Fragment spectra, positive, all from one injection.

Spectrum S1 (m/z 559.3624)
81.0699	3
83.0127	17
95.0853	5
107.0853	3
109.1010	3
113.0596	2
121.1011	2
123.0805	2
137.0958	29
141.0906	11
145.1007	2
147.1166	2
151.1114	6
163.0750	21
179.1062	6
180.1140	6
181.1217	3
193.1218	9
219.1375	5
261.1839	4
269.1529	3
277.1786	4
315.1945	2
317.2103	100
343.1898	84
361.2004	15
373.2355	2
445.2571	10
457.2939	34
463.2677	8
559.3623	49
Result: The ion is C33H51O7+. (p = 1.00). tR 10.9 min.
Fragment ions: m/z 559.3623 precursor; m/z 463.2677 C26H39O7+ loss of C7H12; m/z 457.2939 C28H41O5+ loss of C5H10O2; m/z 445.2571 C26H37O6+ loss of C7H14O; m/z 361.2004 C21H29O5+ loss of C12H22O2; m/z 343.1898 C21H27O4+; m/z 317.2103 C20H29O3+; m/z 219.1375 C14H19O2+; m/z 193.1218 C12H17O2+; m/z 179.1062 C11H15O2+; m/z 163.0750 C10H11O2+; m/z 151.1114 C10H15O+; m/z 141.0906 C8H13O2+; m/z 137.0958 C9H13O+; m/z 95.0853 C7H11+; m/z 83.0127 C4H3O2+

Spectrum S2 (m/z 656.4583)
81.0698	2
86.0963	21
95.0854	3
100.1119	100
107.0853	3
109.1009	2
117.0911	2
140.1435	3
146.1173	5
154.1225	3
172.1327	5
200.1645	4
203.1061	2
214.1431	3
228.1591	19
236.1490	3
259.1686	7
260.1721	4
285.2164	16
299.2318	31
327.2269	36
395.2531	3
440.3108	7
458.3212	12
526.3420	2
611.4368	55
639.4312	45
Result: C33H62N5O8+; most likely C33H58N4O8 as [M+NH4]+. No structure assigned. (p = 0.98). tR 11.0 min.
Fragment ions: m/z 639.4312 C33H59N4O8+ loss of NH3; m/z 611.4368 C32H59N4O7+ loss of CH3NO; m/z 458.3212 C23H44N3O6+ loss of C10H18N2O2; m/z 440.3108 C23H42N3O5+; m/z 327.2269 C17H31N2O4+; m/z 299.2318 C16H31N2O3+; m/z 285.2164 C15H29N2O3+; m/z 260.1721 C10H22N5O3+; m/z 259.1686 C17H23O2+; m/z 228.1591 C12H22NO3+; m/z 172.1327 C9H18NO2+; m/z 146.1173 C7H16NO2+; m/z 100.1119 C6H14N+; m/z 86.0963 C5H12N+
Chance of each structure for C33H58N4O8 [M+NH4]+: CC(C)CC1NC(=O)C(C(C)C)NC(=O)CC(C)COC(=O)C(CC(C)C)N(C)C(=O)C(C(C)C)NC(=O)C(C(C)C)OC1=O 0.16; Sporidesmolide-I, CC(C)CC1N=C(O)C(C(C)C)N=C(O)C(C(C)C)OC(=O)C(CC(C)C)N(C)C(=O)C(C(C)C)N=C(O)C(C(C)C)OC1=O 0.07; none of these 0.77

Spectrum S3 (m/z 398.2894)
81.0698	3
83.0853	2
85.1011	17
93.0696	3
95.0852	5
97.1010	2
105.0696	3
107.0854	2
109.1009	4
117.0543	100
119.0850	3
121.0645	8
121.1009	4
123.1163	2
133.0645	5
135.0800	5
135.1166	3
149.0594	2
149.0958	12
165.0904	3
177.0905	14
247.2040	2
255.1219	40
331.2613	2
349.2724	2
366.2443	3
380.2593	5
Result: C22H40NO5+; most likely C22H36O5 as [M+NH4]+. No structure assigned. Likely class: Phenol ethers. (p = 0.97). tR 11.0 min.
Fragment ions: m/z 255.1219 C13H19O5+ loss of C9H21N; m/z 177.0905 C11H13O2+; m/z 149.0958 C10H13O+; m/z 135.0800 C9H11O+; m/z 133.0645 C9H9O+; m/z 121.0645 C8H9O+; m/z 117.0543 C5H9O3+; m/z 109.1009 C8H13+; m/z 95.0852 C7H11+; m/z 85.1011 C6H13+

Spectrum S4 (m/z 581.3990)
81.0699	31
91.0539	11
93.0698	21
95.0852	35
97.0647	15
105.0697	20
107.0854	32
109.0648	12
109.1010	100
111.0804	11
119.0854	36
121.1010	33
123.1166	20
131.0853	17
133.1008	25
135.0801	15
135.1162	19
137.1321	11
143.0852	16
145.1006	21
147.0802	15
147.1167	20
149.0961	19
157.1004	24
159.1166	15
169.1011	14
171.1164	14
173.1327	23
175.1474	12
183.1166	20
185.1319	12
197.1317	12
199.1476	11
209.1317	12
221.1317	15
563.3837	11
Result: C40H53O3+; most likely C40H52O3 as [M+H]+. No structure assigned. (p = 0.75). tR 11.0 min.
Fragment ions: m/z 221.1317 C17H17+; m/z 209.1317 C16H17+; m/z 199.1476 C15H19+; m/z 197.1317 C15H17+; m/z 185.1319 C14H17+; m/z 183.1166 C14H15+; m/z 175.1474 C13H19+; m/z 173.1327 C13H17+; m/z 171.1164 C13H15+; m/z 169.1011 C13H13+; m/z 157.1004 C12H13+; m/z 149.0961 C10H13O+; m/z 147.0802 C10H11O+; m/z 143.0852 C11H11+; m/z 137.1321 C10H17+; m/z 135.1162 C10H15+; m/z 135.0801 C9H11O+; m/z 131.0853 C10H11+; m/z 123.1166 C9H15+; m/z 119.0854 C9H11+; m/z 111.0804 C7H11O+; m/z 109.1010 C8H13+; m/z 109.0648 C7H9O+; m/z 107.0854 C8H11+; m/z 105.0697 C8H9+; m/z 97.0647 C6H9O+; m/z 95.0852 C7H11+; m/z 93.0698 C7H9+; m/z 91.0539 C7H7+; m/z 81.0699 C6H9+

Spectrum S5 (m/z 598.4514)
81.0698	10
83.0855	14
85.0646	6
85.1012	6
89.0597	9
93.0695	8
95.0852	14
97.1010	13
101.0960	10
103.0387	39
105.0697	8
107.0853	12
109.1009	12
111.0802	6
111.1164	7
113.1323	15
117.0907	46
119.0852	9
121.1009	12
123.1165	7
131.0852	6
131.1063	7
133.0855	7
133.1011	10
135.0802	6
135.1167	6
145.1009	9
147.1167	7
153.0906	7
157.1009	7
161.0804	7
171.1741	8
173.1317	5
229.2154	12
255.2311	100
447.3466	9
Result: C30H64NO10+; most likely C30H60O10 as [M+NH4]+. No structure assigned. (p = 0.98). tR 11.0 min.
Fragment ions: m/z 255.2311 C16H31O2+; m/z 229.2154 C14H29O2+; m/z 173.1317 C13H17+; m/z 171.1741 C11H23O+; m/z 161.0804 C7H13O4+; m/z 157.1009 C12H13+; m/z 153.0906 C9H13O2+; m/z 135.1167 C10H15+; m/z 135.0802 C9H11O+; m/z 131.1063 C7H15O2+; m/z 131.0852 C10H11+; m/z 123.1165 C9H15+; m/z 119.0852 C9H11+; m/z 117.0907 C6H13O2+; m/z 113.1323 C8H17+; m/z 111.1164 C8H15+; m/z 111.0802 C7H11O+; m/z 109.1009 C8H13+; m/z 107.0853 C8H11+; m/z 105.0697 C8H9+; m/z 103.0387 C4H7O3+; m/z 101.0960 C6H13O+; m/z 97.1010 C7H13+; m/z 95.0852 C7H11+; m/z 93.0695 C7H9+; m/z 89.0597 C4H9O2+; m/z 85.1012 C6H13+; m/z 85.0646 C5H9O+; m/z 83.0855 C6H11+; m/z 81.0698 C6H9+

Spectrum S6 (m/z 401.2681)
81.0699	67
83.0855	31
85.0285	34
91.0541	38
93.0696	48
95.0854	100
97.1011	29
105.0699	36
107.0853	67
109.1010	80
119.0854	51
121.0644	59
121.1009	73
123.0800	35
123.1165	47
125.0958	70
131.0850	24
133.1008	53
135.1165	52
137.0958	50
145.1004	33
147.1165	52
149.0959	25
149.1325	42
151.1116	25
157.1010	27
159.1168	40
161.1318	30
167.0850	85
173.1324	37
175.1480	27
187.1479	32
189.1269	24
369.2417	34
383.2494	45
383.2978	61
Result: The ion is C25H37O4+. (p = 1.00). tR 11.0 min.
Fragment ions: m/z 369.2417 C24H33O3+ loss of CH4O; m/z 189.1269 C13H17O+; m/z 187.1479 C14H19+; m/z 175.1480 C13H19+; m/z 173.1324 C13H17+; m/z 167.0850 C13H11+; m/z 161.1318 C12H17+; m/z 157.1010 C12H13+; m/z 151.1116 C10H15O+; m/z 149.1325 C11H17+; m/z 149.0959 C10H13O+; m/z 137.0958 C9H13O+; m/z 135.1165 C10H15+; m/z 131.0850 C10H11+; m/z 125.0958 C8H13O+; m/z 123.1165 C9H15+; m/z 123.0800 C8H11O+; m/z 121.0644 C8H9O+; m/z 119.0854 C9H11+; m/z 109.1010 C8H13+; m/z 107.0853 C8H11+; m/z 105.0699 C8H9+; m/z 97.1011 C7H13+; m/z 95.0854 C7H11+; m/z 93.0696 C7H9+; m/z 91.0541 C7H7+; m/z 85.0285 C4H5O2+; m/z 83.0855 C6H11+; m/z 81.0699 C6H9+

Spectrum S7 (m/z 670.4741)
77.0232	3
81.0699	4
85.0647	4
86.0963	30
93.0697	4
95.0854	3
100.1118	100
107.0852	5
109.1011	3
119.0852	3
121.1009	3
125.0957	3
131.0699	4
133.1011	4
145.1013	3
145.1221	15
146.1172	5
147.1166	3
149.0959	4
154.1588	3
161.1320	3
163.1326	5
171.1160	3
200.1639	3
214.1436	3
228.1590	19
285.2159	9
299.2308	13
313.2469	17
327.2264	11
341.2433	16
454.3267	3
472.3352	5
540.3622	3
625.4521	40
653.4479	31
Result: C34H64N5O8+; most likely C34H60N4O8 as [M+NH4]+. No structure assigned. Likely class: Peptidomimetics. (p = 0.99). tR 11.0 min.
Fragment ions: m/z 653.4479 C34H61N4O8+ loss of NH3; m/z 625.4521 C33H61N4O7+ loss of CH3NO; m/z 472.3352 C24H46N3O6+ loss of C10H18N2O2; m/z 341.2433 C18H33N2O4+; m/z 327.2264 C17H31N2O4+; m/z 313.2469 C17H33N2O3+; m/z 285.2159 C15H29N2O3+; m/z 228.1590 C12H22NO3+; m/z 163.1326 C8H19O3+; m/z 146.1172 C7H16NO2+; m/z 145.1221 C8H17O2+; m/z 107.0852 C8H11+; m/z 100.1118 C6H14N+; m/z 93.0697 C7H9+; m/z 86.0963 C5H12N+

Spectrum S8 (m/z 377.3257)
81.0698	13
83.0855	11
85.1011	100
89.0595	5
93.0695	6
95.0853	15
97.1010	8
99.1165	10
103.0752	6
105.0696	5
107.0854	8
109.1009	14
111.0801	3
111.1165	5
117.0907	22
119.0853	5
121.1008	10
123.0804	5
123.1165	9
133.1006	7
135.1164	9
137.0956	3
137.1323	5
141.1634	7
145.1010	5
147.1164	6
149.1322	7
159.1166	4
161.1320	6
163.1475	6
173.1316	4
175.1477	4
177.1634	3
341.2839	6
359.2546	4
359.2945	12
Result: C21H45O5+; most likely C21H44O5 as [M+H]+. No structure assigned. (p = 0.93). tR 11.1 min.
Fragment ions: m/z 175.1477 C13H19+; m/z 173.1316 C13H17+; m/z 163.1475 C12H19+; m/z 161.1320 C12H17+; m/z 149.1322 C11H17+; m/z 141.1634 C10H21+; m/z 137.1323 C10H17+; m/z 135.1164 C10H15+; m/z 123.1165 C9H15+; m/z 123.0804 C8H11O+; m/z 119.0853 C9H11+; m/z 117.0907 C6H13O2+; m/z 111.1165 C8H15+; m/z 109.1009 C8H13+; m/z 107.0854 C8H11+; m/z 105.0696 C8H9+; m/z 103.0752 C5H11O2+; m/z 99.1165 C7H15+; m/z 97.1010 C7H13+; m/z 95.0853 C7H11+; m/z 93.0695 C7H9+; m/z 85.1011 C6H13+; m/z 83.0855 C6H11+; m/z 81.0698 C6H9+

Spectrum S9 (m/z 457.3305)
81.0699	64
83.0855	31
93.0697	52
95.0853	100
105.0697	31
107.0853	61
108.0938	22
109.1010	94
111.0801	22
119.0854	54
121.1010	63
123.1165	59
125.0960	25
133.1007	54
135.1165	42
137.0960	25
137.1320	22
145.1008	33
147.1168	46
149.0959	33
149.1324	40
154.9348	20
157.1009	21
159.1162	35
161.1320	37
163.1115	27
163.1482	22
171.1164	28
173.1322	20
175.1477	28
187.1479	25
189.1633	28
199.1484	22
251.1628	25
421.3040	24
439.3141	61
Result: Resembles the [M+H]+ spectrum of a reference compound (CC(=CCCC(C)C1CCC2(C)C3=CCC4C(C)(C)C(=O)CCC4(C)C3CCC12C)C(=O)O, m/z 455.3520); the precursor differs by +O -CH2. 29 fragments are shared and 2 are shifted. So [M+H]+ of C29H44O4. Treat the relationship as a lead only. tR 11.2 min.
Fragment ions: m/z 251.1628 C15H23O3+; m/z 199.1484 C15H19+; m/z 189.1633 C14H21+; m/z 187.1479 C14H19+; m/z 175.1477 C13H19+; m/z 173.1322 C13H17+; m/z 171.1164 C13H15+; m/z 163.1482 C12H19+; m/z 163.1115 C11H15O+; m/z 161.1320 C12H17+; m/z 149.1324 C11H17+; m/z 149.0959 C10H13O+; m/z 137.1320 C10H17+; m/z 137.0960 C9H13O+; m/z 135.1165 C10H15+; m/z 125.0960 C8H13O+; m/z 123.1165 C9H15+; m/z 119.0854 C9H11+; m/z 111.0801 C7H11O+; m/z 109.1010 C8H13+; m/z 107.0853 C8H11+; m/z 105.0697 C8H9+; m/z 95.0853 C7H11+; m/z 93.0697 C7H9+; m/z 83.0855 C6H11+; m/z 81.0699 C6H9+

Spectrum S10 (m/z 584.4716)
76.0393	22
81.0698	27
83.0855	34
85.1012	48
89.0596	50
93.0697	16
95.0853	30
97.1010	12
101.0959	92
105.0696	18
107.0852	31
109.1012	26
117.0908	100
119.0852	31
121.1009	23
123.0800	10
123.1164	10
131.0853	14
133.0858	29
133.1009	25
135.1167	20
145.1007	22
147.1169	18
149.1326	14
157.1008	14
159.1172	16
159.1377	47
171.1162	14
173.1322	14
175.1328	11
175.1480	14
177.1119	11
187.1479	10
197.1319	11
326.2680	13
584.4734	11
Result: The ion is C30H66NO9+. Likely class: Organooxygen compounds. (p = 0.98). tR 11.2 min.
Fragment ions: m/z 584.4734 precursor; m/z 197.1319 C15H17+; m/z 187.1479 C14H19+; m/z 177.1119 C8H17O4+; m/z 175.1480 C13H19+; m/z 175.1328 C9H19O3+; m/z 173.1322 C13H17+; m/z 171.1162 C13H15+; m/z 159.1377 C9H19O2+; m/z 157.1008 C12H13+; m/z 149.1326 C11H17+; m/z 135.1167 C10H15+; m/z 131.0853 C10H11+; m/z 123.1164 C9H15+; m/z 123.0800 C8H11O+; m/z 119.0852 C9H11+; m/z 117.0908 C6H13O2+; m/z 109.1012 C8H13+; m/z 107.0852 C8H11+; m/z 105.0696 C8H9+; m/z 101.0959 C6H13O+; m/z 97.1010 C7H13+; m/z 95.0853 C7H11+; m/z 93.0697 C7H9+; m/z 89.0596 C4H9O2+; m/z 85.1012 C6H13+; m/z 83.0855 C6H11+; m/z 81.0698 C6H9+

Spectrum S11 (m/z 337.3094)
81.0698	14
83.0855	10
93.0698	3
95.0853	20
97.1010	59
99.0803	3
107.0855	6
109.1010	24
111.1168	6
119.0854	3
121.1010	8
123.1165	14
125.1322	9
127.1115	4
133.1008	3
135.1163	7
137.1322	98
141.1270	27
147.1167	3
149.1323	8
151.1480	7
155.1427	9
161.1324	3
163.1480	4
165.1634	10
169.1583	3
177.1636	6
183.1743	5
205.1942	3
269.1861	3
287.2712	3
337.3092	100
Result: The ion is C22H41O2+. (p = 0.95). tR 11.2 min.
Fragment ions: m/z 337.3092 precursor; m/z 183.1743 C12H23O+ loss of C10H18O; m/z 177.1636 C13H21+ loss of C9H20O2; m/z 165.1634 C12H21+ loss of C10H20O2; m/z 163.1480 C12H19+ loss of C10H22O2; m/z 155.1427 C10H19O+ loss of C12H22O; m/z 151.1480 C11H19+ loss of C11H22O2; m/z 149.1323 C11H17+ loss of C11H24O2; m/z 141.1270 C9H17O+ loss of C13H24O; m/z 137.1322 C10H17+; m/z 135.1163 C10H15+; m/z 125.1322 C9H17+; m/z 123.1165 C9H15+; m/z 111.1168 C8H15+; m/z 109.1010 C8H13+; m/z 107.0855 C8H11+; m/z 97.1010 C7H13+; m/z 95.0853 C7H11+; m/z 83.0855 C6H11+; m/z 81.0698 C6H9+

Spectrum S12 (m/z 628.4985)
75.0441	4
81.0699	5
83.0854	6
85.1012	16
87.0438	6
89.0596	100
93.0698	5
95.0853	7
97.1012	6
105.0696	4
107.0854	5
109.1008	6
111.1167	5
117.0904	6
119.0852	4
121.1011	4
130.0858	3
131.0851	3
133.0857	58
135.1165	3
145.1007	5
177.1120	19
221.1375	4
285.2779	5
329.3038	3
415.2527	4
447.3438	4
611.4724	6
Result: Level 3: related to the [M+NH4]+ ion of Polidocanol, CCCCCCCCCCCCOCCOCCOCCOCCOCCOCCOCCOCCOCCO, with +C2H4 (+28.0313 Da). 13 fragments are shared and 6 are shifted. Likely C32H66O10, observed as [M+NH4]+. The scaffold is a hypothesis. tR 11.3 min.
Fragment ions: m/z 611.4724 C32H67O10+ loss of NH3; m/z 415.2527 C18H39O10+; m/z 329.3038 C20H41O3+; m/z 285.2779 C18H37O2+; m/z 221.1375 C10H21O5+; m/z 177.1120 C8H17O4+; m/z 117.0904 C6H13O2+; m/z 111.1167 C8H15+; m/z 97.1012 C7H13+; m/z 89.0596 C4H9O2+; m/z 87.0438 C4H7O2+; m/z 85.1012 C6H13+; m/z 83.0854 C6H11+

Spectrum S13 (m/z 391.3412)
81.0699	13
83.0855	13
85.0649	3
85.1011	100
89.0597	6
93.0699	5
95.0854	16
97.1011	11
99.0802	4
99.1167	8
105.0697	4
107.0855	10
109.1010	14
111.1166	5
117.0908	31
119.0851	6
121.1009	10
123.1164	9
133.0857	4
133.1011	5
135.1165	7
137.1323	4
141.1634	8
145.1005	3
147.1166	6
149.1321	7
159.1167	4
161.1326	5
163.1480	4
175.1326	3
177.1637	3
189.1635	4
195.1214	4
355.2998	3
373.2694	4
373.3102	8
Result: C22H47O5+; most likely C22H46O5 as [M+H]+. No structure assigned. (p = 0.93). tR 11.3 min.
Fragment ions: m/z 163.1480 C12H19+; m/z 161.1326 C12H17+; m/z 149.1321 C11H17+; m/z 141.1634 C10H21+; m/z 137.1323 C10H17+; m/z 135.1165 C10H15+; m/z 123.1164 C9H15+; m/z 119.0851 C9H11+; m/z 117.0908 C6H13O2+; m/z 111.1166 C8H15+; m/z 109.1010 C8H13+; m/z 107.0855 C8H11+; m/z 99.1167 C7H15+; m/z 99.0802 C6H11O+; m/z 97.1011 C7H13+; m/z 95.0854 C7H11+; m/z 93.0699 C7H9+; m/z 85.1011 C6H13+; m/z 83.0855 C6H11+; m/z 81.0699 C6H9+

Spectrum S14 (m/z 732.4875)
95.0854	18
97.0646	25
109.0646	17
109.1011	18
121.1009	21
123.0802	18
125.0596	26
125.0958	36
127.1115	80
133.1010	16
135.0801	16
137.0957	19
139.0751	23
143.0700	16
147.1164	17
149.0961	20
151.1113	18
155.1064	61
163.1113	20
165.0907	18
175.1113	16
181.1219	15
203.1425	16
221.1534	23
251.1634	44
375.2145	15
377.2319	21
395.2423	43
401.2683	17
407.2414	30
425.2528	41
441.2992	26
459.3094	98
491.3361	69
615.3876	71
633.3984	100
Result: C38H70NO12+; most likely C38H66O12 as [M+NH4]+. No structure assigned. (p = 0.99). tR 11.5 min.
Fragment ions: m/z 633.3984 C36H57O9+ loss of C2H13NO3; m/z 615.3876 C36H55O8+ loss of C2H15NO4; m/z 425.2528 C23H37O7+; m/z 401.2683 C25H37O4+; m/z 395.2423 C22H35O6+; m/z 377.2319 C22H33O5+; m/z 375.2145 C22H31O5+; m/z 251.1634 C15H23O3+; m/z 221.1534 C14H21O2+; m/z 203.1425 C14H19O+; m/z 181.1219 C11H17O2+; m/z 175.1113 C12H15O+; m/z 165.0907 C10H13O2+; m/z 163.1113 C11H15O+; m/z 155.1064 C9H15O2+; m/z 151.1113 C10H15O+; m/z 149.0961 C10H13O+; m/z 143.0700 C7H11O3+; m/z 139.0751 C8H11O2+; m/z 137.0957 C9H13O+; m/z 135.0801 C9H11O+; m/z 127.1115 C8H15O+; m/z 125.0958 C8H13O+; m/z 125.0596 C7H9O2+; m/z 123.0802 C8H11O+; m/z 109.1011 C8H13+; m/z 109.0646 C7H9O+; m/z 97.0646 C6H9O+; m/z 95.0854 C7H11+

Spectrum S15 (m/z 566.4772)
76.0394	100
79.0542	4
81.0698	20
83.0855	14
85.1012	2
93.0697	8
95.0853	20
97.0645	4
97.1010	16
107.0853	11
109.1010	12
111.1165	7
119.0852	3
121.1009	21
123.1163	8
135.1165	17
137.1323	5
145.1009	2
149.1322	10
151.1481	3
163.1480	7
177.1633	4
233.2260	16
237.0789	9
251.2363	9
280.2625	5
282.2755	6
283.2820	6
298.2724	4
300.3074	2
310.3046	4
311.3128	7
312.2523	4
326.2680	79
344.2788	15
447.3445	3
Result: C34H64NO5+; most likely C34H63NO5 as [M+H]+. No structure assigned. Likely class: Carboxylic acids and derivatives. (p = 0.99). tR 12.1 min.
Fragment ions: m/z 344.2788 C19H38NO4+; m/z 326.2680 C19H36NO3+; m/z 298.2724 C18H36NO2+; m/z 280.2625 C18H34NO+; m/z 251.2363 C17H31O+; m/z 233.2260 C17H29+; m/z 163.1480 C12H19+; m/z 149.1322 C11H17+; m/z 137.1323 C10H17+; m/z 135.1165 C10H15+; m/z 123.1163 C9H15+; m/z 111.1165 C8H15+; m/z 109.1010 C8H13+; m/z 107.0853 C8H11+; m/z 97.1010 C7H13+; m/z 95.0853 C7H11+; m/z 93.0697 C7H9+; m/z 83.0855 C6H11+; m/z 81.0698 C6H9+; m/z 79.0542 C6H7+; m/z 76.0394 C2H6NO2+
Chance of each structure for C34H63NO5 [M+H]+: CC(C)CCCCCCCC=CCCC(=O)OC(CCCCCCCCCCCC(C)C)CC(=O)NCC(=O)O 0.19; CCCCCC=CCCCCCCCC(=O)OC(CCCCCCCC)CCCCCCCC(=O)NCC(=O)O 0.06; none of these 0.75

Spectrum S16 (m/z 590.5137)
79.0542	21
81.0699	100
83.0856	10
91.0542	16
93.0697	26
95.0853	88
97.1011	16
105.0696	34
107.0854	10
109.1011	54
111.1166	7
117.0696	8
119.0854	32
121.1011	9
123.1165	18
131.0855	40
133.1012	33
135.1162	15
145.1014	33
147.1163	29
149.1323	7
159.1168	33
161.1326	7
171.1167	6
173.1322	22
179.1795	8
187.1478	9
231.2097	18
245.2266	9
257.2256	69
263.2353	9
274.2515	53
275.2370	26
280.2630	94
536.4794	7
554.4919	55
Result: The ion is C37H68NO4+. (p = 0.98). tR 12.1 min.
Fragment ions: m/z 554.4919 C37H64NO2+ loss of 2 H2O; m/z 280.2630 C18H34NO+; m/z 275.2370 C19H31O+; m/z 274.2515 C19H32N+; m/z 263.2353 C18H31O+; m/z 257.2256 C19H29+; m/z 245.2266 C18H29+; m/z 231.2097 C17H27+; m/z 187.1478 C14H19+; m/z 179.1795 C13H23+; m/z 173.1322 C13H17+; m/z 171.1167 C13H15+; m/z 161.1326 C12H17+; m/z 149.1323 C11H17+; m/z 135.1162 C10H15+; m/z 131.0855 C10H11+; m/z 123.1165 C9H15+; m/z 119.0854 C9H11+; m/z 117.0696 C9H9+; m/z 111.1166 C8H15+; m/z 109.1011 C8H13+; m/z 107.0854 C8H11+; m/z 105.0696 C8H9+; m/z 97.1011 C7H13+; m/z 95.0853 C7H11+; m/z 93.0697 C7H9+; m/z 91.0542 C7H7+; m/z 83.0856 C6H11+; m/z 81.0699 C6H9+; m/z 79.0542 C6H7+

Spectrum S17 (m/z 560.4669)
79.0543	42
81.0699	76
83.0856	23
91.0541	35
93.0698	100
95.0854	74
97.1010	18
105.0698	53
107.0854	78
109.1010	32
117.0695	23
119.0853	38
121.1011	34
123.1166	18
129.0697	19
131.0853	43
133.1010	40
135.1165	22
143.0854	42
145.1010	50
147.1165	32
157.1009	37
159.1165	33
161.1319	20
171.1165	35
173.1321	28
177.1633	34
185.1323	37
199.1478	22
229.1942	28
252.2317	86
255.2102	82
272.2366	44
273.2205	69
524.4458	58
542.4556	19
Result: Tentative composition C35H62NO4+. (p = 0.79). tR 12.4 min.
Fragment ions: m/z 542.4556 C35H60NO3+ loss of H2O; m/z 524.4458 C35H58NO2+ loss of 2 H2O; m/z 273.2205 C19H29O+; m/z 272.2366 C19H30N+; m/z 255.2102 C19H27+; m/z 252.2317 C16H30NO+; m/z 229.1942 C17H25+; m/z 199.1478 C15H19+; m/z 185.1323 C14H17+; m/z 177.1633 C13H21+; m/z 173.1321 C13H17+; m/z 171.1165 C13H15+; m/z 161.1319 C12H17+; m/z 157.1009 C12H13+; m/z 143.0854 C11H11+; m/z 135.1165 C10H15+; m/z 131.0853 C10H11+; m/z 129.0697 C10H9+; m/z 123.1166 C9H15+; m/z 119.0853 C9H11+; m/z 117.0695 C9H9+; m/z 109.1010 C8H13+; m/z 107.0854 C8H11+; m/z 105.0698 C8H9+; m/z 97.1010 C7H13+; m/z 95.0854 C7H11+; m/z 93.0698 C7H9+; m/z 91.0541 C7H7+; m/z 83.0856 C6H11+; m/z 81.0699 C6H9+; m/z 79.0543 C6H7+

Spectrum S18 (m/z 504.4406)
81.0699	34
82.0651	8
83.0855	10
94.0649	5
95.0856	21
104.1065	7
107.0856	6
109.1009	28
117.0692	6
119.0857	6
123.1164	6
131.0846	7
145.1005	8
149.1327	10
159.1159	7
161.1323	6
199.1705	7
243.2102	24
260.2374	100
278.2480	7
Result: Tentative composition C32H58NO3+. (p = 0.82). tR 12.5 min.
Fragment ions: m/z 278.2480 C18H32NO+; m/z 260.2374 C18H30N+; m/z 243.2102 C18H27+; m/z 161.1323 C12H17+; m/z 149.1327 C11H17+; m/z 131.0846 C10H11+; m/z 123.1164 C9H15+; m/z 119.0857 C9H11+; m/z 117.0692 C9H9+; m/z 109.1009 C8H13+; m/z 107.0856 C8H11+; m/z 104.1065 C5H14NO+; m/z 95.0856 C7H11+; m/z 94.0649 C6H8N+; m/z 83.0855 C6H11+; m/z 82.0651 C5H8N+; m/z 81.0699 C6H9+

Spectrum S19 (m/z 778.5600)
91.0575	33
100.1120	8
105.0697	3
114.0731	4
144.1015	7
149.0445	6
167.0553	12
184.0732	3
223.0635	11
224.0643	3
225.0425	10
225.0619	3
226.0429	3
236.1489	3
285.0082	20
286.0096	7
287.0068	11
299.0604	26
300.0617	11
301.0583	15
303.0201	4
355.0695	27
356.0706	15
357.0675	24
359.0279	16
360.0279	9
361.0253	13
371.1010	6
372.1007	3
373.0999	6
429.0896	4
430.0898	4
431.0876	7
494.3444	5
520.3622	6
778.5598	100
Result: DGTS 38:9, C48H75NO7, [M+H]+; DGTS or DGTA betaine lipid by its class-specific fragments. tR 12.6 min.
Fragment ions: m/z 778.5598 precursor; m/z 520.3622 C30H50NO6+; m/z 494.3444 C28H48NO6+; m/z 301.0583 C15H11NO6+•; m/z 236.1489 C10H22NO5+; m/z 225.0425 C13H7NO3+•; m/z 167.0553 C5H11O6+; m/z 149.0445 C5H9O5+; m/z 144.1015 C7H14NO2+; m/z 105.0697 C8H9+; m/z 100.1120 C6H14N+

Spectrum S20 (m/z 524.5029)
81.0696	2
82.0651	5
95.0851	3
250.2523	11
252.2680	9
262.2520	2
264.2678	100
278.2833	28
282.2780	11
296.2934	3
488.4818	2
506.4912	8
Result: ceramide; Cer 18:1;O2/15:0; C33H65NO3; [M+H]+. tR 12.9 min.
Fragment ions: m/z 506.4912 C33H64NO2+ loss of H2O; m/z 282.2780 C18H36NO+; m/z 278.2833 C19H36N+; m/z 264.2678 C18H34N+; m/z 252.2680 C17H34N+; m/z 250.2523 C17H32N+; m/z 82.0651 C5H8N+

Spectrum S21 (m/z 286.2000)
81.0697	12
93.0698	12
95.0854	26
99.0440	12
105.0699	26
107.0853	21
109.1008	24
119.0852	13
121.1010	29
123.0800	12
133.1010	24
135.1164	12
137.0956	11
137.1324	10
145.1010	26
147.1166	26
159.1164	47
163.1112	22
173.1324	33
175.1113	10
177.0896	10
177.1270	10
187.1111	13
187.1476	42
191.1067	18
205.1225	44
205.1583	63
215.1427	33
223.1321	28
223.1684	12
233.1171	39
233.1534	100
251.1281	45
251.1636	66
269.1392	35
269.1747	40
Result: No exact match. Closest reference: a known compound, C=CC(C)(O)CCC=C(C)C1CC=C(C)C(=O)O1 ([M+NH4]+ 268.1907), shifted by +18.0106 (+H2O). (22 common, 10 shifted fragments) Ion formula C15H28NO4+. The link is tentative. tR 13.4 min.
Fragment ions: m/z 251.1636 C15H23O3+ loss of H2O + NH3; m/z 233.1534 C15H21O2+ loss of 2 H2O + NH3; m/z 223.1684 C14H23O2+ loss of CH5NO2; m/z 215.1427 C15H19O+ loss of H9NO3; m/z 205.1583 C14H21O+ loss of CH7NO3; m/z 205.1225 C13H17O2+ loss of C2H11NO2; m/z 191.1067 C12H15O2+ loss of C3H13NO2; m/z 187.1476 C14H19+ loss of CH9NO4; m/z 187.1111 C13H15O+ loss of C2H13NO3; m/z 177.1270 C12H17O+ loss of C3H11NO3; m/z 175.1113 C12H15O+ loss of C3H13NO3; m/z 173.1324 C13H17+ loss of C2H11NO4; m/z 137.0956 C9H13O+ loss of C6H15NO3; m/z 135.1164 C10H15+ loss of C5H13NO4; m/z 123.0800 C8H11O+ loss of C7H17NO3; m/z 119.0852 C9H11+ loss of C6H17NO4; m/z 109.1008 C8H13+ loss of C7H15NO4; m/z 107.0853 C8H11+ loss of C7H17NO4; m/z 105.0699 C8H9+ loss of C7H19NO4; m/z 99.0440 C5H7O2+ loss of C10H21NO2; m/z 95.0854 C7H11+ loss of C8H17NO4; m/z 93.0698 C7H9+ loss of C8H19NO4; m/z 81.0697 C6H9+
